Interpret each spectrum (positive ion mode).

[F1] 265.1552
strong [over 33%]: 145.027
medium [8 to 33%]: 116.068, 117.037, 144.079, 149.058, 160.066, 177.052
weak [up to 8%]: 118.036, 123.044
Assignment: Best structure, with high confidence: Feruloylputrescine, COc1cc(C=CC(=O)NCCCCN)ccc1O (C14H20N2O3, [M+H]+). Confidence 0.92. RT = 0.9 min.
Candidates for C14H20N2O3 [M+H]+, with the chance of each: 0.92 Feruloylputrescine, COc1cc(C=CC(=O)NCCCCN)ccc1O; 0.08 not listed
Peak formulas, by exact mass: 123.044 C7H7O2+; 144.079 C10H10N+; 145.027 C9H5O2+; 149.058 C9H9O2+; 177.052 C10H9O3+ feruloyl acylium

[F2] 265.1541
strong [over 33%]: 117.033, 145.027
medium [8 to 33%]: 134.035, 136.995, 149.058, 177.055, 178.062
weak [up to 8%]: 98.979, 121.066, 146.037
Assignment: Best structure, with high confidence: Feruloylputrescine, COc1cc(C=CC(=O)NCCCCN)ccc1O (C14H20N2O3, [M+H]+). Confidence 0.94. RT = 1.0 min.
Candidates for C14H20N2O3 [M+H]+, with the chance of each: 0.94 Feruloylputrescine, COc1cc(C=CC(=O)NCCCCN)ccc1O; 0.06 not listed
Peak formulas, by exact mass: 117.033 C8H5O+; 121.066 C8H9O+; 145.027 C9H5O2+; 149.058 C9H9O2+; 177.055 C10H9O3+ feruloyl acylium

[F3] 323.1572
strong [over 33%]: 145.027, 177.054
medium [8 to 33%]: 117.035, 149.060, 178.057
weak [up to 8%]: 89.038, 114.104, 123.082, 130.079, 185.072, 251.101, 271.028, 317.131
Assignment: C16H23N2O5+; most likely C16H22N2O5 as [M+H]+. No structure assigned. Confidence 0.96. RT = 1.3 min.
Candidates for C16H22N2O5 [M+H]+, with the chance of each: 0.12 Feruloyl lysine, COc1cc(C=CC(=O)NCCCCC(N)C(=O)O)ccc1O (in silico); 0.03 COc1cc(C=CC(=O)NC(CCCCN)C(=O)O)ccc1O (in silico); 0.85 not listed
Peak formulas, by exact mass: 89.038 C7H5+; 145.027 C9H5O2+; 149.060 C9H9O2+; 177.054 C10H9O3+; 251.101 C12H15N2O4+

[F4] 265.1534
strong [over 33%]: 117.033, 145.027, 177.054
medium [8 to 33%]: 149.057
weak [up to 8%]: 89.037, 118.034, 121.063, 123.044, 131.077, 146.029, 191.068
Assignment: Best structure, with high confidence: Feruloylputrescine, COc1cc(C=CC(=O)NCCCCN)ccc1O (C14H20N2O3, [M+H]+). Confidence 0.95. RT = 1.3 min.
Candidates for C14H20N2O3 [M+H]+, with the chance of each: 0.95 Feruloylputrescine, COc1cc(C=CC(=O)NCCCCN)ccc1O; 0.05 not listed
Peak formulas, by exact mass: 89.037 C7H5+; 117.033 C8H5O+; 121.063 C8H9O+; 123.044 C7H7O2+; 145.027 C9H5O2+; 177.054 C10H9O3+ feruloyl acylium; 191.068 C11H11O3+

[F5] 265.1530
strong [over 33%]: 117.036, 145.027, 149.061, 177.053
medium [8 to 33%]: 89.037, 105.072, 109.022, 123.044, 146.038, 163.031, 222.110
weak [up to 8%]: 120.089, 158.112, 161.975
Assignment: Best structure, with high confidence: Feruloylputrescine, COc1cc(C=CC(=O)NCCCCN)ccc1O (C14H20N2O3, [M+H]+). Likely class: Cinnamic acids and derivatives. Confidence 0.91. RT = 1.3 min.
Candidates for C14H20N2O3 [M+H]+, with the chance of each: 0.91 Feruloylputrescine, COc1cc(C=CC(=O)NCCCCN)ccc1O; 0.09 not listed
Peak formulas, by exact mass: 89.037 C7H5+; 123.044 C7H7O2+; 145.027 C9H5O2+; 177.053 C10H9O3+ feruloyl acylium; 222.110 C12H16NO3+

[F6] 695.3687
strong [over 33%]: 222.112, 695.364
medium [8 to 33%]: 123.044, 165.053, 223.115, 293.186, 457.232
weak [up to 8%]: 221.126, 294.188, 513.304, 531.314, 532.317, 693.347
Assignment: C37H51N4O9+; most likely C37H50N4O9 as [M+H]+. No structure assigned. Likely class: Phenols. Confidence 0.98. RT = 1.7 min.
Candidates for C37H50N4O9 [M+H]+, with the chance of each: 0.19 NCCCN(CCCCN(CCCNC(=O)CCc1ccc(O)c(O)c1)C(=O)CCc1ccc(O)c(O)c1)C(=O)CCc1ccc(O)c(O)c1; 0.19 O=C(CCc1ccc(O)c(O)c1)NCCCNCCCCN(CCCNC(=O)CCc1ccc(O)c(O)c1)C(=O)CCc1ccc(O)c(O)c1 (in silico); 0.62 not listed
Peak formulas, by exact mass: 123.044 C7H7O2+; 165.053 C9H9O3+; 222.112 C12H16NO3+; 695.364 precursor

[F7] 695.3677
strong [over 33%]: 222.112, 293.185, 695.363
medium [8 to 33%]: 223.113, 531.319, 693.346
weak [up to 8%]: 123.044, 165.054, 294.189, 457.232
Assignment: C37H51N4O9+; most likely C37H50N4O9 as [M+H]+. No structure assigned. Confidence 0.99. RT = 1.7 min.
Candidates for C37H50N4O9 [M+H]+, with the chance of each: 0.19 NCCCN(CCCCN(CCCNC(=O)CCc1ccc(O)c(O)c1)C(=O)CCc1ccc(O)c(O)c1)C(=O)CCc1ccc(O)c(O)c1; 0.19 O=C(CCc1ccc(O)c(O)c1)NCCCNCCCCN(CCCNC(=O)CCc1ccc(O)c(O)c1)C(=O)CCc1ccc(O)c(O)c1 (in silico); 0.62 not listed
Peak formulas, by exact mass: 123.044 C7H7O2+; 165.054 C9H9O3+; 222.112 C12H16NO3+; 695.363 precursor

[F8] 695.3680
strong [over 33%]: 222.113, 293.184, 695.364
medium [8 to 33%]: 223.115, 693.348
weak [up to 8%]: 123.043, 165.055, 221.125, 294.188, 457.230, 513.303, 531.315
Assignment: C37H51N4O9+; most likely C37H50N4O9 as [M+H]+. No structure assigned. Confidence 0.98. RT = 2.1 min.
Candidates for C37H50N4O9 [M+H]+, with the chance of each: 0.19 NCCCN(CCCCN(CCCNC(=O)CCc1ccc(O)c(O)c1)C(=O)CCc1ccc(O)c(O)c1)C(=O)CCc1ccc(O)c(O)c1; 0.19 O=C(CCc1ccc(O)c(O)c1)NCCCNCCCCN(CCCNC(=O)CCc1ccc(O)c(O)c1)C(=O)CCc1ccc(O)c(O)c1 (in silico); 0.62 not listed
Peak formulas, by exact mass: 123.043 C7H7O2+; 165.055 C9H9O3+; 222.113 C12H16NO3+; 293.184 C16H25N2O3+; 695.364 precursor

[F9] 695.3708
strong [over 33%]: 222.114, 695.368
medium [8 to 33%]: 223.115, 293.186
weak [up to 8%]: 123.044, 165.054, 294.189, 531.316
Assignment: C37H51N4O9+; most likely C37H50N4O9 as [M+H]+. No structure assigned. Confidence 0.99. RT = 2.2 min.
Candidates for C37H50N4O9 [M+H]+, with the chance of each: 0.19 NCCCN(CCCCN(CCCNC(=O)CCc1ccc(O)c(O)c1)C(=O)CCc1ccc(O)c(O)c1)C(=O)CCc1ccc(O)c(O)c1; 0.19 O=C(CCc1ccc(O)c(O)c1)NCCCNCCCCN(CCCNC(=O)CCc1ccc(O)c(O)c1)C(=O)CCc1ccc(O)c(O)c1 (in silico); 0.62 not listed
Peak formulas, by exact mass: 123.044 C7H7O2+; 165.054 C9H9O3+; 695.368 precursor

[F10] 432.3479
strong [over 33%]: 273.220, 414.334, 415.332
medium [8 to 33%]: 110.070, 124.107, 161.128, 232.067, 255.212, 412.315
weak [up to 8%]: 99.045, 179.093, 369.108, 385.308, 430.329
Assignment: C27H46NO3+; most likely C27H45NO3 as [M+H]+. No structure assigned. Confidence 0.93. RT = 2.5 min.
Candidates for C27H45NO3 [M+H]+, with the chance of each: 0.09 CC1CNC2(OC3CC4C5CCC6CC(O)CCC6(C)C5CCC4(C)C3C2C)C(O)C1; 0.04 CC1CNC2C(C)C3C(CC4C5CCC6CC(O)CCC6(C)C5CCC43C)OC2(O)C1; 0.04 CC1CNC2(CC1O)OC1CC3C4CCC5CC(O)CCC5(C)C4CCC3(C)C1C2C; 0.83 not listed
Peak formulas, by exact mass: 99.045 C5H7O2+; 255.212 C19H27+; 273.220 C19H29O+; 385.308 C26H41O2+; 414.334 C27H44NO2+

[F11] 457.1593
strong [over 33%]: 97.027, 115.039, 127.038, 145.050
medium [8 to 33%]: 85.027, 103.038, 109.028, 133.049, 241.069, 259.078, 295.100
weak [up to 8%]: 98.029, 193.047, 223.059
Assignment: Ion formula C17H29O14+; adduct and structure open. Likely class: Organooxygen compounds. Confidence 0.97. RT = 2.9 min.
Peak formulas, by exact mass: 85.027 C4H5O2+; 97.027 C5H5O2+; 103.038 C4H7O3+; 109.028 C6H5O2+; 115.039 C5H7O3+; 127.038 C6H7O3+; 133.049 C5H9O4+; 145.050 C6H9O4+; 193.047 C10H9O4+; 223.059 C11H11O5+; 241.069 C11H13O6+; 259.078 C11H15O7+; 295.100 C11H19O9+

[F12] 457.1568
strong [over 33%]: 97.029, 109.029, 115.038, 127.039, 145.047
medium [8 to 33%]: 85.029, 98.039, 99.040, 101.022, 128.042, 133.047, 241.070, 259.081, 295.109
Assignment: Ion formula C17H29O14+; adduct and structure open. Confidence 0.97. RT = 3.0 min.
Peak formulas, by exact mass: 85.029 C4H5O2+; 97.029 C5H5O2+; 101.022 C4H5O3+; 109.029 C6H5O2+; 115.038 C5H7O3+; 127.039 C6H7O3+; 145.047 C6H9O4+; 241.070 C11H13O6+; 259.081 C11H15O7+

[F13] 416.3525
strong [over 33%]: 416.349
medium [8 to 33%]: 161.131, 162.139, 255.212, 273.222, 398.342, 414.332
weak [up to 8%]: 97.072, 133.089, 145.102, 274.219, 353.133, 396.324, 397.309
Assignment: [M+H]+ of C27H45NO2: Tomatidine, CC1CCC2(NC1)OC1CC3C4CCC5CC(O)CCC5(C)C4CCC3(C)C1C2C, or an isomer much like it. Confidence 0.93. RT = 4.1 min.
Candidates for C27H45NO2 [M+H]+, with the chance of each: 0.43 Tomatidine, CC1CCC2(NC1)OC1CC3C4CCC5CC(O)CCC5(C)C4CCC3(C)C1C2C; 0.57 not listed
Peak formulas, by exact mass: 145.102 C11H13+; 161.131 C12H17+; 255.212 C19H27+; 273.222 C19H29O+; 398.342 C27H44NO+; 416.349 precursor

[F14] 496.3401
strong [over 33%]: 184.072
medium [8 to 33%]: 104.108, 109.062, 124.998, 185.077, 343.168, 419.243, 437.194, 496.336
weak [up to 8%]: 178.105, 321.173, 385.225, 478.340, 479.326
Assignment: Ion formula C24H51NO7P+; adduct and structure open. Confidence 0.99. RT = 5.2 min.
Peak formulas, by exact mass: 104.108 C5H14NO+; 124.998 C2H6O4P+; 178.105 C7H16NO4+; 184.072 C5H15NO4P+; 496.336 precursor

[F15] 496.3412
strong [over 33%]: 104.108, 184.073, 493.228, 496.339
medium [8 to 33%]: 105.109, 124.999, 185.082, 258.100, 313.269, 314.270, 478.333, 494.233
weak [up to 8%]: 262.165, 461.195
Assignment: Ion formula C24H51NO7P+; adduct and structure open. May be an in-source fragment. Confidence 0.99. RT = 5.4 min.
Peak formulas, by exact mass: 104.108 C5H14NO+; 124.999 C2H6O4P+; 185.082 C9H13O4+; 313.269 C19H37O3+; 496.339 precursor

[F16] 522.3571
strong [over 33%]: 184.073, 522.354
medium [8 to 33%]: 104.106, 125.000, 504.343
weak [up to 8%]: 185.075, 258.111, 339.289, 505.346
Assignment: Ion formula C26H53NO7P+; adduct and structure open. Confidence 1.00. RT = 5.4 min.
Peak formulas, by exact mass: 104.106 C5H14NO+; 125.000 C2H6O4P+; 339.289 C21H39O3+; 504.343 C26H51NO6P+; 522.354 precursor

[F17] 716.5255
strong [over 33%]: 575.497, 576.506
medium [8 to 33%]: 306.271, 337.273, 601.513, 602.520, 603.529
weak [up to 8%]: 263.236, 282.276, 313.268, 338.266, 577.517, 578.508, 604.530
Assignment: Ion formula C39H75NO8P+; adduct and structure open. Confidence 0.98. RT = 6.7 min.
Peak formulas, by exact mass: 263.236 C18H31O+; 282.276 C18H36NO+; 337.273 C21H37O3+; 338.266 C20H36NO3+; 575.497 C37H67O4+; 576.506 C33H71NO4P+; 577.517 C37H69O4+; 602.520 C35H73NO4P+; 604.530 C38H70NO4+

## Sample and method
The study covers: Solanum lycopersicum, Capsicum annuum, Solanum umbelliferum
Instrument: micrOTOF-Q II
Study design: Untargeted LC-MS/MS metabolomics of dissected aerial tissues of nightshade plants (tomato, pepper, bluewitch nightshade) to map metabolite distribution across plant parts for 3D ion maps. Tissue types such as leaf, stem, flower and fruit are compared.
Preparation in this study: Tissue extracted in 2:2:1 ethyl acetate:methanol:water with bead beating, dried, resuspended in 9:1 methanol:water; Agilent 1290 UHPLC, C18 Kinetex column, Bruker QTOF ESI positive, DDA.
This injection: material: stem; extract: ethyl acetate:methanol:water 2:2:1
Study: 3D Nightshades MTQ
Accession: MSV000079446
